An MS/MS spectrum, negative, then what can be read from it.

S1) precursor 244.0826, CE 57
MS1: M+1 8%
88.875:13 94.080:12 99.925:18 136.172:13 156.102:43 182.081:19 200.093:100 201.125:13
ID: Ion C10H14NO6-, likely [M-H]- of C10H15NO6; structure open. (p = 0.97). Eluted at 1.9 min.
Peak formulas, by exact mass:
- 156.102: C8H14NO2- loss of C2O4
- 182.081: C9H12NO3- loss of CH2O3
- 200.093: C9H14NO4- loss of CO2

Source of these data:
Mass spectrometer: Thermo Q Exactive HF hybrid Orbitrap
Study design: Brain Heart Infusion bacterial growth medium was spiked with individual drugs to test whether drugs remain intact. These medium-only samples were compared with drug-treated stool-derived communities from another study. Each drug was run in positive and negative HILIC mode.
Material: bacterial growth medium
Medium: Brain Heart Infusion
Dose: 20 µM
Run type: medium control
Treatment: Mefloquinehydrochloride
Project: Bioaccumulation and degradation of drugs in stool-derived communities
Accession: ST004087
